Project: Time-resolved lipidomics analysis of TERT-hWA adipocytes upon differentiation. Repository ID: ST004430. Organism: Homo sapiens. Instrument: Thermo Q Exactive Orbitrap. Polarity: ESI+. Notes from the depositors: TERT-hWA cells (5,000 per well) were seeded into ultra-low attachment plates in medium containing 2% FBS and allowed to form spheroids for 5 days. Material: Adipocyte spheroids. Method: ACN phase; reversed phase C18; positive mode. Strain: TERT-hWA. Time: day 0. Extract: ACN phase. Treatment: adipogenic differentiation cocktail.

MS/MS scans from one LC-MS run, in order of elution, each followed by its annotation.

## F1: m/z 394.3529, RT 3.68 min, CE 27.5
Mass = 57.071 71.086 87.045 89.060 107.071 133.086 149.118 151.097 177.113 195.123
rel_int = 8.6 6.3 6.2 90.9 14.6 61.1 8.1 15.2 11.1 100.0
label = [C4H9+] [C5H11+] [C4H7O2+] - [C4H11O3+] - [C7H17O3+] [C6H15O4+] - [C8H19O5+]
ID: Likely formula C21H44O5 ([M+NH4]+, ion C21H48NO5+). Likely class: Organooxygen compounds.
Structure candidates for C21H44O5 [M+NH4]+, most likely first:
  2-[2-[2-(2-tridecoxyethoxy)ethoxy]ethoxy]ethanol, CCCCCCCCCCCCCOCCOCCOCCOCCO 13%
  2-[2-[2-(2-tridecan-7-yloxyethoxy)ethoxy]ethoxy]ethanol, CCCCCCC(CCCCCC)OCCOCCOCCOCCO 6%
  CCCCCCCCCCCC(C)OCCOCCOCCOCCO (in silico) 4%
  something else 77%

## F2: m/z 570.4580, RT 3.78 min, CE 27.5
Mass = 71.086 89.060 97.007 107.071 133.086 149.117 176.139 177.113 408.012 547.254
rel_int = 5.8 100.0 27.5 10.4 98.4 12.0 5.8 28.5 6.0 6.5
label = [C5H11+] [C4H9O2+] - [C4H11O3+] [C6H13O3+] [C7H17O3+] - [C8H17O4+] - -
ID: Likely formula C29H60O9 ([M+NH4]+, ion C29H64NO9+). Likely class: Organooxygen compounds.
Structure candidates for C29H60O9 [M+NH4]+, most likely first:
  CCCCCCCCCCCCCOCCOCCOCCOCCOCCOCCOCCOCCO 18%
  CCCCCCCCCCCC(C)OCCOCCOCCOCCOCCOCCOCCOCCO 10%
  CCCCCCCCCCOCCOCCOCCOCCOCCOCCOCCOCCOC(C)C 5%
  CC(C)CCCCCCCCCCOCCOCCOCCOCCOCCOCCOCCOCCO 3%
  something else 64%

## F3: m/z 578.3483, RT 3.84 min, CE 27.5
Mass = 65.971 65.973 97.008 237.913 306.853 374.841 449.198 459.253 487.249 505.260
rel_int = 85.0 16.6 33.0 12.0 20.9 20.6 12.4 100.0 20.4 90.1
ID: No confident match or formula.

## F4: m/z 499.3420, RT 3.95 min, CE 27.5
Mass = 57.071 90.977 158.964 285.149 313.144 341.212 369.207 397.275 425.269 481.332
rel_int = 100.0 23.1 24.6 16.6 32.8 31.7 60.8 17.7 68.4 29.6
label = [C4H9+] - - [C18H21O3+] [C19H21O4+] [C22H29O3+] [C23H29O4+] [C26H37O3+] [C27H37O4+] [C31H45O4+]
ID: Likely formula C31H46O5 ([M+H]+, ion C31H47O5+).

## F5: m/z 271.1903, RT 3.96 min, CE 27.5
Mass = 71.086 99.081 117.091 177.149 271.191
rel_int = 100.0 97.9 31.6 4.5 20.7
label = [C5H11+] [C6H11O+] [C6H13O2+] [C9H21O3+] [C15H27O4+ (precursor)]
ID: Ion formula C15H27O4+; adduct and structure open.
Structure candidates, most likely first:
  2,3-dihexanoyl-glycerol, CCCCCC(=O)OCC(CO)OC(=O)CCCCC as [M+H-H2O]+ 12%
  3-hexanoyloxyprop-2-enyl hexanoate, CCCCCC(=O)OC=CCOC(=O)CCCCC as [M+H]+ 9%
  something else 79%

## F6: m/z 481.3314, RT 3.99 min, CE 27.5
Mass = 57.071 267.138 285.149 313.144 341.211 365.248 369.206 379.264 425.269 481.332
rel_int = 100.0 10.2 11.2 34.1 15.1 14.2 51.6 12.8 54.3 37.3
label = [C4H9+] [C18H19O2+] [C18H21O3+] [C19H21O4+] [C22H29O3+] [C25H33O2+] [C23H29O4+] [C26H35O2+] [C27H37O4+] [C31H45O4+ (precursor)]
ID: Ion formula C31H45O4+; adduct and structure open.

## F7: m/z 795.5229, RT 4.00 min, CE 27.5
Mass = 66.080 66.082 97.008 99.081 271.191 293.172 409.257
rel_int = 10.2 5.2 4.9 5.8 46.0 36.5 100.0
label = - - - [C6H11O+] [C15H27O4+] [C15H26NaO4+] [C21H38NaO6+]
ID: Ion formula C42H76NaO12+; adduct and structure open. Likely class: Glycerolipids.

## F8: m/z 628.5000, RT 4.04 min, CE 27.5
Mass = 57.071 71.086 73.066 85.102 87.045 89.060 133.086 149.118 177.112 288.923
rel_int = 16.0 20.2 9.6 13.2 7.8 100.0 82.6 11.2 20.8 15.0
label = [C4H9+] [C5H11+] [C4H9O+] [C6H13+] [C4H7O2+] [C4H9O2+] [C6H13O3+] [C7H17O3+] [C8H17O4+] -
ID: Likely formula C32H66O10 ([M+NH4]+, ion C32H70NO10+). Likely class: Organooxygen compounds.
Structure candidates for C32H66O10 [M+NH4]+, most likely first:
  CCCCCCCCCCCCCCOCCOCCOCCOCCOCCOCCOCCOCCOCCO 50%
  something else 50%
